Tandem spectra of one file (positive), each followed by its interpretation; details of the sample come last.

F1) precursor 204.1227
79.055 75 C6H7+ (C3H11NO4 lost)
81.070 180 C6H9+ (C3H9NO4 lost)
95.086 235 C7H11+ (C2H7NO4 lost)
101.024 37
105.070 90 C8H9+ (CH9NO4 lost)
123.081 999 C8H11O+ (CH7NO3 lost)
124.084 108
141.091 388 C8H13O2+ (CH5NO2 lost)
142.095 45
145.101 45
151.075 273 C9H11O2+ (2 H2O + NH3 lost)
159.117 42
160.052 35
161.060 46
169.086 332 C9H13O3+ (H2O + NH3 lost)
170.089 46
187.096 905 C9H15O4+ (NH3 lost)
188.100 111
ID: The ion is C9H18NO4+. RT 2.1 min.

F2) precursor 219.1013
129.070 102 C10H9+ (C3H6O3 lost)
131.085 187 C10H11+ (C3H4O3 lost)
141.070 115 C11H9+ (C2H6O3 lost)
157.065 122 C11H9O+ (C2H6O2 lost)
158.073 54
159.080 234 C11H11O+ (C2H4O2 lost)
160.084 33
169.064 94 C12H9O+ (CH6O2 lost)
170.072 40
174.067 342 C11H10O2+•
175.074 109
186.067 83
189.091 836 C12H13O2+ (CH2O lost)
190.094 130
191.107 69 C12H15O2+ (CO lost)
201.091 343 C13H13O2+ (H2O lost)
202.094 60
219.101 999 C13H15O3+ precursor
ID: The ion is C13H15O3+. Possibly formed in the source. RT 2.4 min.

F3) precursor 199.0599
93.071 57
95.050 261 C6H7O+ (C3H4O4 lost)
95.086 54
97.065 58 C6H9O+ (C3H2O4 lost)
111.081 37
121.065 34 C8H9O+ (CH2O4 lost)
123.044 169 C7H7O2+ (C2H4O3 lost)
123.082 36
128.951 64
135.080 41
137.096 34
140.047 999 C7H8O3+•
141.052 88
146.961 39
155.070 255 C8H11O3+ (CO2 lost)
181.050 62 C9H9O4+ (H2O lost)
181.086 101
199.060 41 C9H11O5+ precursor
ID: Formula C9H10O5, ion [M+H]+. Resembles Syringic acid (COc1cc(C(=O)O)cc(OC)c1O) but not peak for peak; possibly an isomer. Belongs to Benzenoids / Benzene and substituted derivatives. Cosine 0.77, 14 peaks. RT 2.0 min.

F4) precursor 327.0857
102.092 40
123.044 127 C7H7O2+
147.044 165 C9H7O2+ (C9H8O4 lost)
163.039 156 C9H7O3+ (C9H8O3 lost)
165.055 39
175.039 999 C10H7O3+ (C8H8O3 lost)
176.042 132
177.055 94 C10H9O3+ (C8H6O3 lost)
189.054 78 C11H9O3+ (C7H6O3 lost)
205.049 153 C11H9O4+ (C7H6O2 lost)
211.075 99 C14H11O2+ (C4H4O4 lost)
217.049 69 C12H9O4+ (C6H6O2 lost)
225.091 59 C15H13O2+ (C3H2O4 lost)
268.190 52
309.075 52 C18H13O5+ (H2O lost)
327.086 423 C18H15O6+ precursor
ID: The ion is C18H15O6+. Likely class: Flavonoids. RT 2.4 min.

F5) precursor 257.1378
97.065 48 C6H9O+ (C7H12O4 lost)
99.044 55 C5H7O2+ (C8H14O3 lost)
101.060 50 C5H9O2+ (C8H12O3 lost)
105.070 163 C8H9+ (C5H12O5 lost)
133.065 628 C9H9O+ (C4H12O4 lost)
134.068 66
137.060 999 C8H9O2+ (C5H12O3 lost)
138.063 109
163.075 74 C10H11O2+ (C3H10O3 lost)
165.091 398 C10H13O2+ (C3H8O3 lost)
166.094 50
175.075 47 C11H11O2+ (C2H10O3 lost)
181.086 47 C10H13O3+ (C3H8O2 lost)
183.101 83 C10H15O3+ (C3H6O2 lost)
212.164 211
221.116 47 C13H17O3+ (2 H2O lost)
223.132 47
257.136 47 C13H21O5+ precursor
ID: Ion C13H21O5+, likely [M+H]+ of C13H20O5; structure open. RT 2.0 min.
Structure candidates for C13H20O5 [M+H]+, most likely first: 0.18 2-[4-(3-Hydroxypropyl)-2-methoxyphenoxy]-1,3-propanediol, COc1cc(CCCO)ccc1OC(CO)CO; 0.82 not listed

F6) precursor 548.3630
87.045 90 C4H7O2+
89.060 999 C4H9O2+
90.063 51
107.071 21
131.070 42 C6H11O3+
133.086 794 C6H13O3+
134.089 58
175.096 28
177.112 301 C8H17O4+
178.115 27
206.055 24
221.138 48 C10H21O5+
283.174 24
365.084 22
503.305 168 C22H47O12+ (C2H7N lost)
504.309 51
548.364 124 C24H54NO12+ precursor
ID: Ion C24H54NO12+, likely [M+NH4]+ of C24H50O12; structure open. Likely class: Organooxygen compounds. RT 2.3 min.
Structure candidates for C24H50O12 [M+NH4]+, most likely first: 0.13 CCOCCOCCOCCOCCOCCOCCOCCOCCOCCOCCOCCO (in silico); 0.87 not listed

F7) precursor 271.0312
92.050 134 C6H6N+ (*c1ccc(N)cc1)
108.045 310 C6H6NO+ (C3H5N3OS2 lost)
110.060 29
116.028 30 C3H6N3S+ (C6H5NO2S lost)
154.122 25
156.011 999 C6H6NO2S+ (*S(=O)(=O)c1ccc(N)cc1)
157.015 77
158.006 28
165.069 21
183.080 22
211.075 27
226.180 22
271.031 132 C9H11N4O2S2+ precursor
ID: Putatively sulfamethizole (C9H10N4O2S2, [M+H]+): Cc1nnc(NS(=O)(=O)c2ccc(N)cc2)s1. Belongs to Benzene and substituted derivatives. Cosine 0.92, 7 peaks. RT 2.2 min.

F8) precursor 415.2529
87.045 53 C4H7O2+
89.060 999 C4H9O2+
90.063 50
123.117 23
133.086 626 C6H13O3+
134.089 45
177.112 144 C8H17O4+
216.123 68
415.252 28 C18H39O10+ precursor
ID: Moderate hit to Nonaethylene glycol, OCCOCCOCCOCCOCCOCCOCCOCCOCCO; C18H38O10 as [M+H]+. The formula is firmer than the structure. Class: Organic oxygen compounds > Organooxygen compounds. RT 2.1 min.

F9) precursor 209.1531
93.070 462 C7H9+ (C6H12O2 lost)
95.086 305 C7H11+ (C6H10O2 lost)
99.044 545 C5H7O2+ (C8H14 lost)
105.070 490 C8H9+ (C5H12O2 lost)
107.086 492 C8H11+ (C5H10O2 lost)
109.065 385 C7H9O+ (C6H12O lost)
109.101 301 C8H13+ (C5H8O2 lost)
119.086 787 C9H11+ (C4H10O2 lost)
121.101 390 C9H13+ (C4H8O2 lost)
123.080 438 C8H11O+ (C5H10O lost)
131.085 575 C10H11+ (C3H10O2 lost)
133.101 995 C10H13+ (C3H8O2 lost)
149.096 362 C10H13O+ (C3H8O lost)
149.132 297 C11H17+ (C2H4O2 lost)
151.112 999 C10H15O+ (C3H6O lost)
153.091 382 C9H13O2+ (C4H8 lost)
173.132 413 C13H17+ (2 H2O lost)
209.157 347
ID: The ion is C13H21O2+. RT 2.1 min.

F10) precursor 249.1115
83.086 61 C6H11+ (C8H6O4 lost)
111.081 42 C7H11O+ (C7H6O3 lost)
129.070 60 C10H9+ (C4H8O4 lost)
131.086 111 C10H11+ (C4H6O4 lost)
157.065 47 C11H9O+ (C3H8O3 lost)
159.080 198 C11H11O+ (C3H6O3 lost)
160.084 32
161.096 59 C11H13O+ (C3H4O3 lost)
171.080 46 C12H11O+ (C2H6O3 lost)
175.096 74
187.075 175 C12H11O2+ (C2H6O2 lost)
188.079 33
189.091 95 C12H13O2+ (C2H4O2 lost)
191.105 44
204.078 92 C12H12O3+•
213.111 70
231.101 69 C14H15O3+ (H2O lost)
249.112 999 C14H17O4+ precursor
ID: The ion is C14H17O4+. RT 2.3 min.

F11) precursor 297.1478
107.049 174 C7H7O+ (C12H14O2 lost)
117.070 58 C9H9+ (C10H12O3 lost)
123.044 62 C7H7O2+ (C12H14O lost)
131.049 290 C9H7O+ (C10H14O2 lost)
132.057 130 C9H8O+•
133.065 96 C9H9O+ (C10H12O2 lost)
161.096 111 C11H13O+ (C8H8O2 lost)
199.075 155 C13H11O2+ (C6H10O lost)
211.075 999 C14H11O2+ (C5H10O lost)
212.078 193
223.075 90 C15H11O2+ (C4H10O lost)
225.091 408 C15H13O2+ (C4H8O lost)
226.094 81
237.090 339 C16H13O2+ (C3H8O lost)
238.094 78
241.085 179 C15H13O3+ (C4H8 lost)
279.137 724 C19H19O2+ (H2O lost)
280.141 194
ID: The ion is C19H21O3+. RT 2.4 min.

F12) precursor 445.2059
95.049 51 C6H7O+
111.044 149 C6H7O2+
119.086 51 C9H11+
145.101 52 C11H13+
147.080 58 C10H11O+
159.080 62 C11H11O+
159.117 63 C12H15+
175.075 102 C11H11O2+
187.111 72 C13H15O+
189.091 49 C12H13O2+
193.086 229 C11H13O3+
199.111 85 C14H15O+
211.111 59 C15H15O+
217.122 78 C14H17O2+
229.122 62 C15H17O2+
247.132 205 C15H19O3+ (C6H14O7 lost)
265.143 999 C15H21O4+ (C6H12O6 lost)
266.146 202
ID: Level 2: C21H32O10 | [M+H]+ | CC(C=CC1(O)C2(C)COC1(C)CC(OC1OC(CO)C(O)C(O)C1O)C2)=CC(=O)O No standard was run, so an isomer is possible. Class: Lipids and lipid-like molecules > Prenol lipids. RT 2.1 min.

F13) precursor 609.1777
85.030 9
123.045 10
136.077 9
181.052 21
205.047 180 C9H10NaO4+
206.054 19
220.037 7
265.147 22
266.078 16
266.149 16
267.083 124 C11H16NaO6+
268.090 8
319.886 6
325.165 6
365.084 47 C15H18NaO9+
366.091 8
517.136 10
609.178 999 C26H34NaO15+ precursor
ID: Ion C26H34NaO15+, likely [M+Na]+ of C26H34O15; structure open. Likely class: Tannins. RT 2.0 min.
Structure candidates for C26H34O15 [M+Na]+, most likely first: 0.31 COc1cc(C(=O)OCC2OC(OC(CO)C(O)c3cc(OC)c(O)c(OC)c3)C(O)C(O)C2O)cc(OC)c1O; 0.11 COc1cc(C(=O)OCC2OC(Oc3c(OC)cc(C(O)C(O)CO)cc3OC)C(O)C(O)C2O)cc(OC)c1O (in silico); 0.58 not listed

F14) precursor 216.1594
79.055 326 C6H7+ (C5H15NO3 lost)
81.070 188 C6H9+ (C5H13NO3 lost)
83.050 60 C5H7O+ (C6H15NO2 lost)
83.086 337 C6H11+ (C5H11NO3 lost)
95.086 89 C7H11+ (C4H11NO3 lost)
97.102 999 C7H13+ (C4H9NO3 lost)
107.086 390 C8H11+ (C3H11NO3 lost)
109.101 351 C8H13+ (C3H9NO3 lost)
125.096 624 C8H13O+ (C3H9NO2 lost)
143.106 66 C8H15O2+ (C3H7NO lost)
154.122 186 C9H16NO+ (C2H6O2 lost)
155.126 80
172.133 77 C9H18NO2+ (C2H4O lost)
173.117 89 C9H17O3+ (C2H5N lost)
198.149 492 C11H20NO2+ (H2O lost)
199.133 246 C11H19O3+ (NH3 lost)
199.152 75
216.159 191 C11H22NO3+ precursor
ID: The ion is C11H22NO3+. RT 2.3 min.

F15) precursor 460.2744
77.006 71
87.044 86 C4H7O2+
89.060 999 C4H9O2+
90.063 60
95.016 232
133.086 688 C6H13O3+
134.091 53
145.068 112
147.047 575
165.057 65
177.112 208 C8H17O4+
181.049 52 C9H9O4+
189.094 59
191.073 159 C14H9N+•
205.110 86
409.224 50
415.253 158 C18H39O10+ (CH3NO lost)
443.250 79 C19H39O11+ (NH3 lost)
ID: Ion C19H42NO11+, likely [M+NH4]+ of C19H38O11; structure open. RT 2.4 min.
Structure candidates for C19H38O11 [M+NH4]+, most likely first: 0.15 O=C(O)CCOCCOCCOCCOCCOCCOCCOCCOCCO; 0.05 COC(=O)COCCOCCOCCOCCOCCOCCOCCOCCO; 0.80 not listed

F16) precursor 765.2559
139.040 6
181.052 15
185.042 37 C6H10NaO5+
249.112 56
250.119 17
251.122 11
309.099 12
440.143 21
441.150 32
449.147 12
573.198 6
601.189 23 C28H34NaO13+ (C6H12O5 lost)
602.195 23
603.204 279 C28H36NaO13+ (C6H10O5 lost)
604.207 94
605.215 30
765.256 999 C34H46NaO18+ precursor
ID: Level 2: Eleutheroside E | C34H46O18 | [M+Na]+ | COc1cc(C2OCC3C(c4cc(OC)c(OC5OC(CO)C(O)C(O)C5O)c(OC)c4)OCC23)cc(OC)c1OC1OC(CO)C(O)C(O)C1O Regioisomers cannot be ruled out by MS2. Belongs to Lignans, neolignans and related compounds / Lignan glycosides. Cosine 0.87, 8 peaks. RT 2.3 min.

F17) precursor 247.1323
95.049 554 C6H7O+ (C9H12O2 lost)
105.070 286 C8H9+ (C7H10O3 lost)
119.086 364 C9H11+ (C6H8O3 lost)
123.080 607 C8H11O+ (C7H8O2 lost)
131.085 307 C10H11+ (C5H8O3 lost)
145.101 375 C11H13+ (C4H6O3 lost)
159.080 493 C11H11O+ (C4H8O2 lost)
159.117 250 C12H15+ (C3H4O3 lost)
171.116 218 C13H15+ (C2H4O3 lost)
183.117 230 C14H15+ (CH2O2 + H2O lost)
187.111 308 C13H15O+ (C2H4O2 lost)
189.091 224 C12H13O2+ (C3H6O lost)
199.111 999 C14H15O+ (CH4O2 lost)
201.127 276 C14H17O+ (CH2O2 lost)
211.112 451 C15H15O+ (2 H2O lost)
217.122 307 C14H17O2+ (CH2O lost)
229.122 348 C15H17O2+ (H2O lost)
247.132 970 C15H19O3+ precursor
ID: The ion is C15H19O3+. RT 2.1 min.

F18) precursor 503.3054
87.044 89 C4H7O2+
89.060 999 C4H9O2+ (*CCOCCO)
90.063 51
103.039 21
131.070 31 C6H11O3+
133.086 629 C6H13O3+ (*CCOCCOCCO)
134.089 45
177.112 140 C8H17O4+ (*CCOCCOCCOCCO)
ID: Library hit: undecaethylene glycol; C22H46O12; [M+H]+; OCCOCCOCCOCCOCCOCCOCCOCCOCCOCCOCCO. Belongs to Organic oxygen compounds / Organooxygen compounds. RT 2.3 min.

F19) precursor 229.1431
93.070 103 C7H9+ (C5H12O4 lost)
95.050 709 C6H7O+ (C6H14O3 lost)
95.086 114 C7H11+ (C5H10O4 lost)
99.044 999 C5H7O2+ (C7H14O2 lost)
100.048 72
107.086 72 C8H11+ (C4H10O4 lost)
109.065 273 C7H9O+ (C5H12O3 lost)
109.101 65 C8H13+ (C4H8O4 lost)
123.081 72 C8H11O+ (C4H10O3 lost)
125.060 87 C7H9O2+ (C5H12O2 lost)
133.101 73 C10H13+ (C2H8O4 lost)
135.080 179 C9H11O+ (C3H10O3 lost)
151.112 179 C10H15O+ (C2H6O3 lost)
153.091 338 C9H13O2+ (C3H8O2 lost)
169.122 360 C10H17O2+ (C2H4O2 lost)
183.094 119
193.122 123 C12H17O2+ (2 H2O lost)
211.132 143 C12H19O3+ (H2O lost)
ID: Ion C12H21O4+, likely [M+H]+ of C12H20O4; structure open. RT 2.0 min.

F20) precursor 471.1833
95.011 9 C3H4NaO2+
112.013 9
113.021 24 C3H6NaO3+
185.042 30 C6H10NaO5+
201.037 16 C6H10NaO6+
203.052 17 C6H12NaO6+
219.062 12 C10H12NaO4+
234.064 8
234.086 143 C11H15NaO4+•
235.091 34
259.078 46 C9H16NaO7+
260.086 8
277.104 21 C13H18NaO5+ (C7H14O6 lost)
309.136 8
440.164 15
441.172 49 C19H30NaO10+ (CH2O lost)
442.174 10
471.183 999 C20H32NaO11+ precursor
ID: Ion C20H32NaO11+, likely [M+Na]+ of C20H32O11; structure open. Likely class: Benzene and substituted derivatives. RT 2.1 min.
Structure candidates for C20H32O11 [M+Na]+, most likely first: 0.19 COc1cc(CCCO)cc(OC)c1OC(CO)COC1OC(CO)C(O)C(O)C1O (in silico); 0.13 COc1cc(OC(CO)COC2OC(CO)C(O)C(O)C2O)c(OC)cc1CCCO; 0.68 not listed

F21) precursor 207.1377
85.065 122 C5H9O+ (C8H10O lost)
93.070 72 C7H9+ (C6H10O2 lost)
95.086 999 C7H11+ (C6H8O2 lost)
96.089 81
105.070 94 C8H9+ (C5H10O2 lost)
107.086 182 C8H11+ (C5H8O2 lost)
113.060 93 C6H9O2+ (C7H10 lost)
119.086 203 C9H11+ (C4H8O2 lost)
121.101 136 C9H13+ (C4H6O2 lost)
123.080 550 C8H11O+ (C5H8O lost)
135.117 92 C10H15+ (C3H4O2 lost)
147.117 141 C11H15+ (C2H4O2 lost)
149.096 760 C10H13O+ (C3H6O lost)
150.099 100
161.132 193 C12H17+ (CH2O2 lost)
165.127 139 C11H17O+ (C2H2O lost)
189.127 242 C13H17O+ (H2O lost)
207.138 437 C13H19O2+ precursor
ID: The ion is C13H19O2+. RT 2.0 min.

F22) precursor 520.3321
87.045 87 C4H7O2+
89.060 999 C4H9O2+ (*CCOCCO)
90.063 49
131.070 33 C6H11O3+
133.086 729 C6H13O3+ (*CCOCCOCCO)
134.089 58
175.096 21 C8H15O4+
177.112 225 C8H17O4+ (*CCOCCOCCOCCO)
178.115 24
221.138 45 C10H21O5+ (*CCOCCOCCOCCOCCO)
503.305 119 C22H47O12+ (NH3 lost)
504.309 42
ID: Neutral formula C22H46O12 ([M+NH4]+); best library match undecaethylene glycol, SMILES OCCOCCOCCOCCOCCOCCOCCOCCOCCOCCOCCO. (Organic oxygen compounds / Organooxygen compounds). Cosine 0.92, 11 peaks. RT 2.3 min.

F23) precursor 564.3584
87.045 105 C4H7O2+
89.060 999 C4H9O2+ (*CCOCCO)
90.063 47
131.070 33 C6H11O3+
133.086 686 C6H13O3+ (*CCOCCOCCO)
134.089 51
175.096 29 C8H15O4+
177.112 217 C8H17O4+ (*CCOCCOCCOCCO)
178.115 21
221.138 39 C10H21O5+ (*CCOCCOCCOCCOCCO)
547.332 84 C24H51O13+ (NH3 lost)
548.335 29
ID: Level 2: dodecaethylene glycol | C24H50O13 | [M+NH4]+ | O(CCOCCOCCOCCOCCO)CCOCCOCCOCCOCCOCCOCCO. Compound class: Organic oxygen compounds > Organooxygen compounds. RT 2.4 min.

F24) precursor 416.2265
81.070 128 C6H9+
84.081 100 C5H10N+
89.060 108 C4H9O2+
99.044 91 C5H7O2+
102.092 100 C5H12NO+
115.039 89 C5H7O3+
123.117 475 C9H15+
124.120 48
133.086 74 C6H13O3+
145.049 205 C6H9O4+
159.065 245 C7H11O4+
176.091 54 C7H14NO4+
202.107 954 C9H16NO4+
203.110 113
216.123 999 C10H18NO4+
217.126 119
255.064 89
416.227 829 C20H34NO8+ precursor
ID: Ion C20H34NO8+, likely [M+H]+ of C20H33NO8; structure open. RT 2.2 min.

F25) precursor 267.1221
129.070 44 C10H9+ (C4H10O5 lost)
131.085 75 C10H11+ (C4H8O5 lost)
157.065 35
159.080 160 C11H11O+ (C3H8O4 lost)
161.096 51 C11H13O+ (C3H6O4 lost)
171.080 33
173.060 23
187.075 164 C12H11O2+ (C2H8O3 lost)
188.079 24
189.091 73 C12H13O2+ (C2H6O3 lost)
199.075 24
204.078 69
219.101 54 C13H15O3+ (CH4O2 lost)
221.117 34
231.101 53 C14H15O3+ (2 H2O lost)
249.112 999 C14H17O4+ (H2O lost)
250.115 185
267.121 23 C14H19O5+ precursor
ID: Ion C14H19O5+, likely [M+H]+ of C14H18O5; structure open. RT 2.3 min.

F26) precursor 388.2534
87.045 36
89.060 999 C4H9O2+ (*CCOCCO)
90.063 46
95.086 25
133.086 670 C6H13O3+ (*CCOCCOCCO)
134.089 57
149.096 20
177.112 208 C8H17O4+ (*CCOCCOCCOCCO)
178.116 21
207.138 21
221.138 33
283.175 28
327.201 26
371.227 290 C16H35O9+ (NH3 lost)
372.230 65
ID: C16H34O9, seen as [M+NH4]+; assigned to Octaethylene glycol, OCCOCCOCCOCCOCCOCCOCCOCCO. Likely class: Organooxygen compounds. RT 2.0 min.
Structure candidates for C16H34O9 [M+NH4]+, most likely first: 0.90 Octaethylene glycol, OCCOCCOCCOCCOCCOCCOCCOCCO; 0.10 not listed

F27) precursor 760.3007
145.065 51 C10H9O+
167.070 237 C9H11O3+
173.059 402 C11H9O2+
174.063 55
187.075 41 C12H11O2+
190.062 108 C11H10O3+•
203.070 61 C12H11O3+
205.086 999 C12H13O3+
206.089 145
217.086 304 C13H13O3+
235.096 214 C13H15O4+
247.096 69 C14H15O4+
249.112 217
265.107 367 C14H17O5+
266.110 61
330.109 69
383.148 100 C22H23O6+
401.159 107 C22H25O7+
ID: [M+NH4]+, C34H46O18, COc1cc(C2OCC3C(c4cc(OC)c(OC5OC(CO)C(O)C(O)C5O)c(OC)c4)OCC23)cc(OC)c1OC1OC(CO)C(O)C(O)C1O, Eleutheroside E [level 2] Stereochemistry is not determined. Belongs to Lignan glycosides. RT 2.3 min.

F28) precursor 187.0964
79.055 126 C6H7+ (C3H8O4 lost)
81.070 245 C6H9+ (C3H6O4 lost)
88.022 24
93.070 25
95.086 423 C7H11+ (C2H4O4 lost)
96.089 37
105.070 118 C8H9+ (CH6O4 lost)
107.086 31
123.080 999 C8H11O+ (CH2O2 + H2O lost)
124.084 103
125.096 26
141.091 189 C8H13O2+ (CH2O2 lost)
151.075 219 C9H11O2+ (2 H2O lost)
152.078 26
153.091 36
169.086 83 C9H13O3+ (H2O lost)
171.117 20
187.096 103 C9H15O4+ precursor
ID: The ion is C9H15O4+. RT 2.1 min.

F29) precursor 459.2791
87.045 71 C4H7O2+
89.060 999 C4H9O2+
90.063 47
131.070 21 C6H11O3+
133.086 576 C6H13O3+
134.089 43
177.112 131 C8H17O4+
ID: Level 3: C20H42O11 | [M+H]+ | decaethylene glycol or isomer | OCCOCCOCCOCCOCCOCCOCCOCCOCCOCCO. Class: Organic oxygen compounds > Organooxygen compounds. RT 2.2 min.

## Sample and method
Source given for the study: environmental samples
MS platform: Q Exactive
Study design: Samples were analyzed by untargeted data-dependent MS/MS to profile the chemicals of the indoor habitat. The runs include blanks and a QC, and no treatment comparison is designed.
Sample: extract: 50% ethanol swab; material: surface swab; setting: roommates apartment
Study: MS Human Habitat Group 4
Keywords: Room, floor, furniture, environment
Accession: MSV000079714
